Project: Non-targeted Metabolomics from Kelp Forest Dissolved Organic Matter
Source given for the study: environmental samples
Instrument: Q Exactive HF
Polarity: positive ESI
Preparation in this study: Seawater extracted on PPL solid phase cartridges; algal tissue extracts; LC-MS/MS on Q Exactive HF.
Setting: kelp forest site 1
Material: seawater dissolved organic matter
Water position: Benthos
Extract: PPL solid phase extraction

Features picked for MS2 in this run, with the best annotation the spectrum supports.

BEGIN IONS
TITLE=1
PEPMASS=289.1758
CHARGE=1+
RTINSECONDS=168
86.0969 100 C5H12N+
84.0449 38 C4H6NO+
146.1176 37 C7H16NO2+
144.0656 13 C6H10NO3+
212.1281 7 C11H18NO3+ (C2H7NO2 lost)
272.1497 6 C13H22NO5+ (NH3 lost)
69.0705 6 C5H9+
184.1331 4 C10H18NO2+
116.0710 4
END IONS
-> C13H25N2O5+; most likely C13H24N2O5 as [M+H]+. No structure assigned. Likely class: Carboxylic acids and derivatives.
Chance of each structure for C13H24N2O5 [M+H]+: COC(=O)C(N)CCC(=O)NC(CC(C)C)C(=O)OC (in silico): 0.13 | not listed: 0.87

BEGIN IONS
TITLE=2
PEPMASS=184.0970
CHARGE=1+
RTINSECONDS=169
110.0604 100 C6H8NO+ (C3H6O2 lost)
124.0759 66 C7H10NO+ (C2H4O2 lost)
152.0707 53 C8H10NO2+ (CH4O lost)
184.0968 46 C9H14NO3+ precursor
96.0813 7 C6H10N+ (C3H4O3 lost)
106.0655 6 C7H8N+ (C2H6O3 lost)
134.0602 5 C8H8NO+ (CH6O2 lost)
107.0495 4 C7H7O+ (C2H7NO2 lost)
166.0862 4
END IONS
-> C9H14NO3+; most likely C9H13NO3 as [M+H]+. No structure assigned.

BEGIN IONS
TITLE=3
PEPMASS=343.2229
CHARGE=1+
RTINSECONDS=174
196.1696 100 C12H22NO+
311.1964 42 C16H27N2O4+ (CH4O lost)
88.0398 16 C3H6NO2+
343.2234 15 C17H31N2O5+ precursor
58.0658 10 C3H8N+
85.0891 6
107.0859 5 C8H11+
93.0703 5 C7H9+
84.0813 4 C5H10N+
98.0969 4
END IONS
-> The ion is C17H31N2O5+. Another ion of the same compound would help confirm this.

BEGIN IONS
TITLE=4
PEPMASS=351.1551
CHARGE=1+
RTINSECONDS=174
351.1548 100 C17H23N2O6+ precursor
319.1295 39 C16H19N2O5+ (CH4O lost)
333.1448 30 C17H21N2O5+ (H2O lost)
291.1338 30 C15H19N2O4+ (C2H4O2 lost)
273.1200 16
173.0962 16 C12H13O+
246.1130 16 C14H16NO3+
199.0755 14 C13H11O2+
259.1031 13
203.0702 13 C12H11O3+
157.1018 13 C12H13+
301.1183 13 C16H17N2O4+ (CH6O2 lost)
124.0762 12 C7H10NO+
201.0914 12 C13H13O2+
163.0752 11 C10H11O2+
185.0956 11 C13H13O+
187.0752 11 C12H11O2+
319.1644 11
171.0807 11 C12H11O+
333.1027 11
274.1068 11
213.0917 11 C14H13O2+
175.0753 11 C11H11O2+
227.1073 11 C15H15O2+
70.0658 10 C4H8N+
287.0951 10
189.0903 10
199.1113 10 C14H15O+
END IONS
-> C17H23N2O6+; most likely C17H22N2O6 as [M+H]+. No structure assigned.

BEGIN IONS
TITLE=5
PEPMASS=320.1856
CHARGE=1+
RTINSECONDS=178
320.1852 100 C18H26NO4+ precursor
288.1595 19 C17H22NO3+ (CH4O lost)
256.1328 5 C16H18NO2+ (C2H8O2 lost)
260.1650 5 C16H22NO2+ (C2H4O2 lost)
74.0969 4 C4H12N+
228.1389 4 C15H18NO+ (C3H8O3 lost)
288.1243 4
302.1411 3
220.2753 3
122.0602 3 C7H8NO+
276.1965 3 C17H26NO2+ (CO2 lost)
246.1132 3 C14H16NO3+ (C4H10O lost)
302.1045 3
274.1790 2
302.1761 2 C18H24NO3+ (H2O lost)
260.0940 2
246.1501 2 C15H20NO2+ (C3H6O2 lost)
93.0701 2 C7H9+
102.0554 2 C4H8NO2+
274.1079 2
260.1324 2
274.0746 2
246.0806 2
218.0834 2
232.0963 2 C13H14NO3+ (C5H12O lost)
232.0611 2
228.1048 2
302.2113 2
END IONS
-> The ion is C18H26NO4+.

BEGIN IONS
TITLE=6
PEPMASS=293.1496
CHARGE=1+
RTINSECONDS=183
275.1390 100 C15H19N2O3+ (H2O lost)
293.1492 42 C15H21N2O4+ precursor
261.1230 13 C14H17N2O3+ (CH4O lost)
187.1247 11
233.1275 7
120.0812 7 C8H10N+
261.1594 5
187.0750 4 C12H11O2+
248.1283 4 C14H18NO3+ (CH3NO lost)
159.0802 4
206.1172 4
159.1166 3
173.0961 3
276.1226 3
175.0754 3
247.1426 3
END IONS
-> The ion is C15H21N2O4+.
Chance of each structure for C15H20N2O4 [M+H]+: Epiderstatin, CC1CC(C)C(O)=NC1=CC(=O)CC1CC(=O)N=C(O)C1: 0.30 | Fusarochromanone, CC1(C)CC(=O)c2c(ccc(C(=O)CC(N)CO)c2N)O1: 0.13 | Bripiodionen, CC(C)C1OC(=C2C(=O)C(CC(N)=O)N=C2O)C=CC1C: 0.08 | CC1(C)CC2C(=O)NC(=O)C2CCC2C(=O)NC(=O)C2C1: 0.03 | not listed: 0.46

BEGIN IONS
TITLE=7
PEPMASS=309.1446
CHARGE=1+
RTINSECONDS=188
309.1443 100 C15H21N2O5+ precursor
246.1122 72 C14H16NO3+ (CH5NO2 lost)
218.1177 55 C13H16NO2+ (C2H5NO3 lost)
291.1311 44
292.1187 43 C15H18NO5+ (NH3 lost)
277.1202 32
147.1168 31 C11H15+
203.1057 24
161.0963 23 C11H13O+
189.0905 23 C12H13O2+
277.1566 23
218.1949 22
175.1123 22 C12H15O+
147.0808 19 C10H11O+
119.0858 18 C9H11+
157.1012 18 C12H13+
201.0910 18 C13H13O2+
173.0960 17 C12H13O+
203.0709 17 C12H11O3+
175.0756 16 C11H11O2+
145.1014 16 C11H13+
264.1228 16 C14H18NO4+ (CH3NO lost)
121.0650 16 C8H9O+
159.0806 16 C11H11O+
231.1025 15 C14H15O3+ (CH6N2O2 lost)
249.1232 15 C13H17N2O3+ (C2H4O2 lost)
245.1189 15
161.0600 15 C10H9O2+
END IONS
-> The ion is C15H21N2O5+.

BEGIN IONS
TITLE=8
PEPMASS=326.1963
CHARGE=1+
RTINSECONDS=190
88.0398 100 C3H6NO2+
248.1642 55 C15H22NO2+ (C2H6O3 lost)
109.1015 54 C8H13+
308.1869 42 C17H26NO4+ (H2O lost)
80.0500 35 C5H6N+
252.1237 32 C13H18NO4+ (C4H10O lost)
74.0969 32 C4H12N+
192.1017 26 C11H14NO2+
140.0706 25 C7H10NO2+
119.0856 23 C9H11+
294.0971 22
188.1432 22 C13H18N+
67.0549 21 C5H7+
132.0806 20 C9H10N+
220.0971 19
147.1174 17 C11H15+
248.0923 17
166.0867 17 C9H12NO2+
308.1148 17
266.1765 16 C15H24NO3+ (C2H4O2 lost)
280.1539 16 C15H22NO4+ (C2H6O lost)
105.0704 16 C8H9+
133.1013 15 C10H13+
93.0706 15 C7H9+
81.0705 14 C6H9+
120.0813 14 C8H10N+
234.0762 13
106.0657 13 C7H8N+
END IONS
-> C17H28NO5+; most likely C17H27NO5 as [M+H]+. No structure assigned.

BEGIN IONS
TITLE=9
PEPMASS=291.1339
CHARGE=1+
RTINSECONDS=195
245.1289 100 C14H17N2O2+ (CH2O2 lost)
291.1331 67 C15H19N2O4+ precursor
273.1236 49 C15H17N2O3+ (H2O lost)
274.1070 28 C15H16NO4+ (NH3 lost)
246.1126 16 C14H16NO3+ (CH3NO lost)
228.1023 12 C14H14NO2+ (CH5NO2 lost)
200.1068 10 C13H14NO+ (C2H5NO3 lost)
124.0761 8 C7H10NO+
159.1169 8 C12H15+
230.1174 7 C14H16NO2+ (CH3NO2 lost)
185.0965 7 C13H13O+
157.1013 7 C12H13+
202.1228 7 C13H16NO+ (C2H3NO3 lost)
259.1057 7
212.1070 7 C14H14NO+ (CH5NO3 lost)
203.1068 7 C13H15O2+ (C2H4N2O2 lost)
162.0912 7 C10H12NO+
143.0856 7 C11H11+
231.1033 7
173.0960 7 C12H13O+
145.1015 6 C11H13+
217.0861 6 C13H13O3+ (C2H6N2O lost)
189.0911 6 C12H13O2+
248.1281 5 C14H18NO3+ (HNCO lost)
273.1582 5
213.0913 5 C14H13O2+ (CH6N2O2 lost)
171.0805 5 C12H11O+
175.1113 5 C12H15O+
END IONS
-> The ion is C15H19N2O4+.

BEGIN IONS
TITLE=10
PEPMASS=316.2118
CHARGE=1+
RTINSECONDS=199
81.0704 100 C6H9+
74.0969 40 C4H12N+
95.0861 38 C7H11+
162.0764 38 C6H12NO4+
99.0445 33 C5H7O2+
137.1327 32 C10H17+
99.0810 30 C6H11O+
116.0709 29 C5H10NO2+
210.1488 25 C12H20NO2+
228.1598 24 C12H22NO3+ (C4H8O2 lost)
298.1995 23
130.0498 20 C5H8NO3+
84.0448 17 C4H6NO+
170.1177 13 C9H16NO2+
112.1126 12 C7H14N+
178.1222 11
107.0856 11 C8H11+
86.0968 10 C5H12N+
70.0655 10 C4H8N+
67.0549 10 C5H7+
179.1063 9
207.1019 9
82.0658 9 C5H8N+
145.0493 9 C6H9O4+
119.0857 9 C9H11+
196.0978 9
179.0695 8
253.1066 8
END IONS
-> The ion is C16H30NO5+.
Chance of each structure for C16H29NO5 [M+H]+: CCCCCC=CC=CCNC(C=O)C(O)C(O)C(O)CO: 0.08 | CC(C)=CCCC(C)=CCNC(C=O)C(O)C(O)C(O)CO: 0.03 | not listed: 0.89

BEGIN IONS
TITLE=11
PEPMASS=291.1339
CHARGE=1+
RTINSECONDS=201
124.0759 100 C7H10NO+
291.1337 97 C15H19N2O4+ precursor
245.1291 84 C14H17N2O2+ (CH2O2 lost)
120.0809 18 C8H10N+
259.1070 12
273.1210 12
231.1104 11
168.0660 11 C8H10NO3+
185.0968 9 C13H13O+
247.1444 8 C14H19N2O2+ (CO2 lost)
143.0860 8 C11H11+
157.1017 8 C12H13+
203.0710 8 C12H11O3+ (C3H8N2O lost)
189.0917 8 C12H13O2+
231.0290 8
203.1072 7 C13H15O2+ (C2H4N2O2 lost)
203.0342 7 C11H7O4+ (C4H12N2 lost)
246.1131 7 C14H16NO3+ (CH3NO lost)
136.0761 7 C8H10NO+
199.1122 7 C14H15O+ (CH4N2O3 lost)
180.1021 7 C10H14NO2+
84.0451 6 C4H6NO+
217.0869 6 C13H13O3+ (C2H6N2O lost)
173.0966 6 C12H13O+
159.1177 6 C12H15+
131.0860 6 C10H11+
161.0968 6 C11H13O+
145.1013 6 C11H13+
END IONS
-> The ion is C15H19N2O4+.

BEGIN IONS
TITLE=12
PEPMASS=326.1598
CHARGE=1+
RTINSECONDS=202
280.1544 100 C15H22NO4+ (CH2O2 lost)
326.1606 48 C16H24NO6+ precursor
80.0500 46 C5H6N+
95.0860 29 C7H11+
161.0961 28 C11H13O+
202.1226 26 C13H16NO+
133.1013 26 C10H13+
166.0864 24 C9H12NO2+
140.0706 24 C7H10NO2+
175.1118 23 C12H15O+
207.1380 23 C13H19O2+
88.0398 21 C3H6NO2+
74.0243 20
119.0859 17 C9H11+
220.1334 17 C13H18NO2+
234.1491 15 C14H20NO2+ (C2H4O4 lost)
147.1169 15 C11H15+
262.1436 15 C15H20NO3+ (CH2O2 + H2O lost)
203.1067 14 C13H15O2+
248.1282 13 C14H18NO3+ (C2H6O3 lost)
174.1275 13 C12H16N+
205.1225 11 C13H17O2+
157.1012 11 C12H13+
94.0657 10 C6H8N+
230.1174 9 C14H16NO2+ (C2H8O4 lost)
206.1175 9 C12H16NO2+
74.0971 9
177.0909 9 C11H13O2+
END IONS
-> Level 3: related to the [M+H]+ ion of 3-Pyrrolidineacetic acid, 2-carboxy-4-[(1Z,3E,5R)-5-carboxy-1-methyl-1,3-hexadien-1-yl]-, (2S,3S,4S)-, CC(=CC=CC(C)C(=O)O)C1CNC(C(=O)O)C1CC(=O)O, with +CH2 (+14.0157 Da). So [M+H]+ of C16H23NO6. Most simply one more CH2 (methylated form or homolog), position undetermined. The scaffold is a hypothesis.

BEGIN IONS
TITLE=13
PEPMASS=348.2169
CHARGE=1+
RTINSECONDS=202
348.2181 100 C20H30NO4+ precursor
316.1917 11 C19H26NO3+ (CH4O lost)
74.0970 8 C4H12N+
176.1436 4 C12H18N+
330.1374 3
304.2279 2 C19H30NO2+ (CO2 lost)
302.2124 2 C19H28NO2+ (CH2O2 lost)
330.2096 2
256.1005 2
228.1040 2
202.0863 2 C12H12NO2+
99.0445 2 C5H7O2+
124.1124 2 C8H14N+
284.0517 2
316.1227 2
130.0870 2 C6H12NO2+
214.0879 2
298.1815 2 C19H24NO2+ (CH6O2 lost)
133.0652 2 C9H9O+
316.0836 2
160.1119 2 C11H14N+
70.0656 2 C4H8N+
105.0699 2 C8H9+
288.0910 2
120.0811 1 C8H10N+
270.1171 1
270.0789 1
288.1249 1
END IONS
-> The ion is C20H30NO4+.

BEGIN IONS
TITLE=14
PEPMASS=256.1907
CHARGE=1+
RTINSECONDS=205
256.1910 100 C14H26NO3+ precursor
58.0658 15 C3H8N+
93.0704 10 C7H9+
133.1015 9 C10H13+
85.0892 8
107.0860 8 C8H11+
238.1800 8 C14H24NO2+ (H2O lost)
84.0814 7 C5H10N+
109.1015 4 C8H13+
105.0703 4 C8H9+
196.1696 3 C12H22NO+ (C2H4O2 lost)
196.0961 3
98.0969 3 C6H12N+
95.0497 3 C6H7O+
81.0707 3 C6H9+
182.0817 3
151.1121 3 C10H15O+
86.0969 3 C5H12N+
161.0963 2 C11H13O+ (C3H13NO2 lost)
91.0547 2 C7H7+
214.1070 2
224.0924 2
79.0550 2 C6H7+
218.8424 2
115.0756 2 C6H11O2+
69.0705 2 C5H9+
121.1014 2 C9H13+
220.1703 2 C14H22NO+ (2 H2O lost)
END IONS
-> The ion is C14H26NO3+.

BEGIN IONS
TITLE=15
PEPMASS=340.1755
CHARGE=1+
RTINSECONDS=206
202.1227 100 C13H16NO+
280.1544 85 C15H22NO4+ (C2H4O2 lost)
262.1437 65 C15H20NO3+ (C2H6O3 lost)
340.1756 42 C17H26NO6+ precursor
206.1176 31 C12H16NO2+
220.1333 26 C13H18NO2+
80.0501 24 C5H6N+
88.0399 23 C3H6NO2+
174.1278 21 C12H16N+
108.0812 18 C7H10N+
230.1175 17 C14H16NO2+
181.1099 16 C10H15NO2+•
228.1232 16 C11H18NO4+
166.0864 13 C9H12NO2+
322.1654 12 C17H24NO5+ (H2O lost)
248.1283 12 C14H18NO3+ (C3H8O3 lost)
146.0966 11 C10H12N+
95.0860 11 C7H11+
140.0708 11 C7H10NO2+
234.1487 11 C14H20NO2+
184.0606 10 C8H10NO4+
122.0966 10 C8H12N+
102.0554 9 C4H8NO2+
95.0496 9 C6H7O+
180.1021 7 C10H14NO2+
175.1120 6 C12H15O+
123.0807 6 C8H11O+
168.1021 6 C9H14NO2+
END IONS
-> C17H26NO6+; most likely C17H25NO6 as [M+H]+. No structure assigned. Likely class: Carboxylic acids and derivatives.

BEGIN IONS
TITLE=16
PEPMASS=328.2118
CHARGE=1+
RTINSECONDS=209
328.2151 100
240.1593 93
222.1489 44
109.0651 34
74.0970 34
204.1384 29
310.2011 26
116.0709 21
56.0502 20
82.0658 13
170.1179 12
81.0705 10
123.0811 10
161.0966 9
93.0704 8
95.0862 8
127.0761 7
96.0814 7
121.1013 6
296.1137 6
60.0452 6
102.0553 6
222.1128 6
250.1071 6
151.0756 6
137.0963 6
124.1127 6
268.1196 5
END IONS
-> Not annotated.

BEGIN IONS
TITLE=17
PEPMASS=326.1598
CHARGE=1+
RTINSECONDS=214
95.0860 100 C7H11+
280.1541 73 C15H22NO4+ (CH2O2 lost)
326.1603 68 C16H24NO6+ precursor
74.0243 66 C2H4NO2+
175.1118 56 C12H15O+
161.0962 51 C11H13O+
203.1068 49 C13H15O2+
248.1284 42 C14H18NO3+ (C2H6O3 lost)
202.1225 37 C13H16NO+
193.1223 33 C12H17O2+
133.1013 29 C10H13+
88.0399 28 C3H6NO2+
119.0856 28 C9H11+
220.1335 24 C13H18NO2+
266.1385 24 C14H20NO4+ (C2H4O2 lost)
80.0501 22 C5H6N+
147.1171 22 C11H15+
230.1178 21 C14H16NO2+ (C2H8O4 lost)
152.0708 21 C8H10NO2+
294.1335 19 C15H20NO5+ (CH4O lost)
165.0911 18 C10H13O2+
191.1070 18 C12H15O2+
74.0971 17 C4H12N+
126.0553 15 C6H8NO2+
308.1125 15
234.1490 14 C14H20NO2+ (C2H4O4 lost)
147.0804 14 C10H11O+
280.1183 13 C14H18NO5+ (C2H6O lost)
END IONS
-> C16H24NO6+; most likely C16H23NO6 as [M+H]+. No structure assigned. Likely class: Carboxylic acids and derivatives.
Chance of each structure for C16H23NO6 [M+H]+: COC(=O)C(C)C=CC=C(C)C1CNC(C(=O)O)C1CC(=O)O (in silico): 0.08 | CC(=CC=CC(C)(C)C(=O)O)C1CNC(C(=O)O)C1CC(=O)O: 0.04 | COC(=O)C1NCC(C(C)=CC=CC(C)C(=O)O)C1CC(=O)O (in silico): 0.03 | COC(=O)CC1C(C(C)=CC=CC(C)C(=O)O)CNC1C(=O)O (in silico): 0.03 | not listed: 0.82

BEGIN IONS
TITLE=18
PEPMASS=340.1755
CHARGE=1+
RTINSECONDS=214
280.1543 100 C15H22NO4+ (C2H4O2 lost)
202.1226 77 C13H16NO+
340.1771 51 C17H26NO6+ precursor
262.1433 51 C15H20NO3+ (C2H6O3 lost)
80.0501 25 C5H6N+
220.1333 24 C13H18NO2+
206.1172 24 C12H16NO2+
181.1097 22 C10H15NO2+•
88.0398 19 C3H6NO2+
74.0970 19 C4H12N+
108.0810 17 C7H10N+
230.1170 16
174.1275 15 C12H16N+
122.0967 15 C8H12N+
166.0863 15 C9H12NO2+
322.1652 11 C17H24NO5+ (H2O lost)
95.0860 11 C7H11+
248.1280 11 C14H18NO3+ (C3H8O3 lost)
140.0709 9 C7H10NO2+
146.0957 9 C10H12N+
228.1234 9 C11H18NO4+
184.0605 9 C8H10NO4+
308.1142 9
234.1489 8 C14H20NO2+
290.1389 8 C16H20NO4+ (CH6O2 lost)
106.0656 8 C7H8N+
161.0967 8 C11H13O+
102.0553 8 C4H8NO2+
END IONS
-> C17H26NO6+; most likely C17H25NO6 as [M+H]+. No structure assigned. Likely class: Carboxylic acids and derivatives.

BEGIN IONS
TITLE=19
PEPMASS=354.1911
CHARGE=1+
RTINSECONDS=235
88.0398 100 C3H6NO2+
294.1700 82 C16H24NO4+ (C2H4O2 lost)
95.0860 75 C7H11+
354.1915 50 C18H28NO6+ precursor
202.1227 46 C13H16NO+
80.0500 36 C5H6N+
262.1436 34 C15H20NO3+ (C3H8O3 lost)
234.1488 33 C14H20NO2+
166.0863 26 C9H12NO2+
175.1118 25 C12H15O+
161.0962 23 C11H13O+
203.1068 22 C13H15O2+
230.1175 22
119.0858 16 C9H11+
102.0553 15 C4H8NO2+
157.1012 15 C12H13+
155.1067 14 C9H15O2+
173.0962 14 C12H13O+
140.0706 13 C7H10NO2+
74.0970 11 C4H12N+
174.1277 11 C12H16N+
146.0964 10 C10H12N+
201.0912 10
106.0655 10 C7H8N+
207.1387 10 C13H19O2+
185.0962 10 C13H13O+
133.1013 10 C10H13+
290.1385 9 C16H20NO4+ (C2H8O2 lost)
END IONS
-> C18H28NO6+; most likely C18H27NO6 as [M+H]+. No structure assigned.
Chance of each structure for C18H27NO6 [M+H]+: COC(=O)CC1C(C(C)=CC=CC(C)C(=O)OC)CNC1C(=O)OC (in silico): 0.14 | not listed: 0.86

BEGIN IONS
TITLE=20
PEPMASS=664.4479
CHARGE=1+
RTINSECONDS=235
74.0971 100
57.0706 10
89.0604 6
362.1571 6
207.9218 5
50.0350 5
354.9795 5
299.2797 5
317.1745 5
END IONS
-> Unknown.
